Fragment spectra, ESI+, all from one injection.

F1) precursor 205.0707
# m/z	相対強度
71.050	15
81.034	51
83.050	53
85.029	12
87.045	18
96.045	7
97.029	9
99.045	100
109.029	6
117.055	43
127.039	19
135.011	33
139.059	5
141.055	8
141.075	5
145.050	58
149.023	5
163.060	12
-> Ion formula C8H13O6+; adduct and structure open. Estimated probability 1.00. RT = 221 s.
Fragment ions: 71.050 C4H7O+ (loss of C4H6O5) | 81.034 C5H5O+ (loss of C3H8O5) | 83.050 C5H7O+ (loss of C3H6O5) | 85.029 C4H5O2+ (loss of C4H8O4) | 87.045 C4H7O2+ (loss of C4H6O4) | 97.029 C5H5O2+ (loss of C3H8O4) | 99.045 C5H7O2+ (loss of C3H6O4) | 109.029 C6H5O2+ (loss of C2H8O4) | 117.055 C5H9O3+ (loss of C3H4O3) | 127.039 C6H7O3+ (loss of C2H6O3) | 141.055 C7H9O3+ (loss of CH2O2 + H2O) | 145.050 C6H9O4+ (loss of C2H4O2) | 163.060 C6H11O5+ (loss of C2H2O)

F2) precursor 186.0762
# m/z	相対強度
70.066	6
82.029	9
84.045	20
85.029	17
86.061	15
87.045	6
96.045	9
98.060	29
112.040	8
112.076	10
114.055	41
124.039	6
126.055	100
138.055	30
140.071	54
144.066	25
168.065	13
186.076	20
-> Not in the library, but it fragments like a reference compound (CC(=O)OCC(NC(C)C(=O)O)C(=O)O) offset by -34.0055 = -H2O2. That gives C8H11NO4 ([M+H]+). The formula is firmer than the structure. RT = 228 s.
Fragment ions: 70.066 C4H8N+ (loss of C4H4O4) | 84.045 C4H6NO+ (loss of C4H6O3) | 86.061 C4H8NO+ (loss of C4H4O3) | 98.060 C5H8NO+ (loss of C3H4O3) | 114.055 C5H8NO2+ (loss of C3H4O2) | 126.055 C6H8NO2+ (loss of C2H4O2) | 140.071 C7H10NO2+ (loss of CH2O2) | 144.066 C6H10NO3+ (loss of C2H2O) | 168.065 C8H10NO3+ (loss of H2O) | 186.076 C8H12NO4+ precursor

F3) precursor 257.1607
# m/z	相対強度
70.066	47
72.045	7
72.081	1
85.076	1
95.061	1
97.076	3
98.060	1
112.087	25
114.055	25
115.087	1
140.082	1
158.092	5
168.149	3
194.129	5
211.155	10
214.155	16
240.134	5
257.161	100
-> Ion formula C11H21N4O3+; adduct and structure open. Estimated probability 0.99. RT = 237 s.
Fragment ions: 70.066 C4H8N+ (loss of C7H13N3O3) | 72.045 C3H6NO+ (loss of C8H15N3O2) | 97.076 C5H9N2+ (loss of C6H12N2O3) | 112.087 C5H10N3+ (loss of C6H11NO3) | 114.055 C5H8NO2+ (loss of C6H13N3O) | 158.092 C6H12N3O2+ (loss of C5H9NO) | 168.149 C9H18N3+ (loss of C2H3NO3) | 194.129 C10H16N3O+ (loss of CH5NO2) | 211.155 C10H19N4O+ (loss of CH2O2) | 214.155 C10H20N3O2+ (loss of HNCO) | 240.134 C11H18N3O3+ (loss of NH3) | 257.161 C11H21N4O3+ precursor

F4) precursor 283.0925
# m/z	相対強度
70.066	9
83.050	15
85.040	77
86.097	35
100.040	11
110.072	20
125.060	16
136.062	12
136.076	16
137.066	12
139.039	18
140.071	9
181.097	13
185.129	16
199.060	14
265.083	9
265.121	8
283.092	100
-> Best ion formula, uncertain: C12H15N2O6+. Estimated probability 0.65. RT = 240 s.
Fragment ions: 70.066 C4H8N+ | 83.050 C5H7O+ | 85.040 C3H5N2O+ (loss of C9H10O5) | 100.040 C4H6NO2+ (loss of C8H9NO4) | 125.060 C7H9O2+ (loss of C5H6N2O4) | 136.076 C8H10NO+ (loss of C4H5NO5) | 139.039 C7H7O3+ (loss of C5H8N2O3) | 140.071 C7H10NO2+ (loss of C5H5NO4) | 181.097 C9H13N2O2+ (loss of C3H2O4) | 199.060 C9H11O5+ (loss of C3H4N2O) | 265.083 C12H13N2O5+ (loss of H2O) | 283.092 C12H15N2O6+ precursor

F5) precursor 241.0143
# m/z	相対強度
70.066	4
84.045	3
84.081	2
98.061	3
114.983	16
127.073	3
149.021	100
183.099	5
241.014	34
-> Not annotated. RT = 253 s

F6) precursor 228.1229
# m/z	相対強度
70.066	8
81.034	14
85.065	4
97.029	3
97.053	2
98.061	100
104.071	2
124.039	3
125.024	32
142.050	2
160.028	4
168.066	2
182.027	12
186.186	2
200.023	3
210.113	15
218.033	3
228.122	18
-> Ion formula C11H18NO4+; adduct and structure open. Estimated probability 0.99. RT = 255 s.
Fragment ions: 70.066 C4H8N+ (loss of C7H10O4) | 81.034 C5H5O+ (loss of C6H13NO3) | 98.061 C5H8NO+ (loss of C6H10O3) | 125.024 C6H5O3+ (loss of C5H13NO) | 210.113 C11H16NO3+ (loss of H2O) | 228.122 C11H18NO4+ precursor

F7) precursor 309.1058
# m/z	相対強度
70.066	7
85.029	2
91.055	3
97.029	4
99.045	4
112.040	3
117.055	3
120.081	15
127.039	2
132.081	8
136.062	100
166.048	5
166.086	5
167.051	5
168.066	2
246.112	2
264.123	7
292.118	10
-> Ion formula C12H18N2NaO6+; adduct and structure open. Another ion of the same compound would help confirm this. Estimated probability 0.91. RT = 256 s.
Fragment ions: 70.066 C4H8N+ | 97.029 C5H5O2+ | 120.081 C8H10N+ (loss of C4H8NNaO6) | 132.081 C9H10N+ (loss of C3H8NNaO6) | 166.048 C6H9NNaO3+ (loss of C6H9NO3) | 166.086 C9H12NO2+ (loss of C3H6NNaO4)

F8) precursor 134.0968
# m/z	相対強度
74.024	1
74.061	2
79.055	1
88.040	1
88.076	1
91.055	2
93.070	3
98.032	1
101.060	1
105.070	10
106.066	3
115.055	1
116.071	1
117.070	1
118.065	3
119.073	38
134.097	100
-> Ion formula C9H12N+; adduct and structure open. Estimated probability 1.00. RT = 257 s.
Possible structures (probability): Halostachine, CNCC(O)c1ccccc1 as [M+H-H2O]+, p=8% | 2-methyl-1H-azonine, Cc1ccccccc[nH]1 as [M+H]+, p=6% | 3-methyl-1H-azonine, Cc1cccccc[nH]c1 as [M+H]+, p=4% | other, p=82%
Fragment ions: 91.055 C7H7+ (loss of C2H5N) | 93.070 C7H9+ (loss of C2H3N) | 105.070 C8H9+ (loss of CH3N) | 106.066 C7H8N+ (loss of C2H4) | 118.065 C8H8N+ (loss of CH4) | 119.073 C8H9N+• | 134.097 C9H12N+ precursor

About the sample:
Organism listed for the study: Streptomyces
Instrument: Q Exactive
Genotype: wild type
Extract: methanol
Title: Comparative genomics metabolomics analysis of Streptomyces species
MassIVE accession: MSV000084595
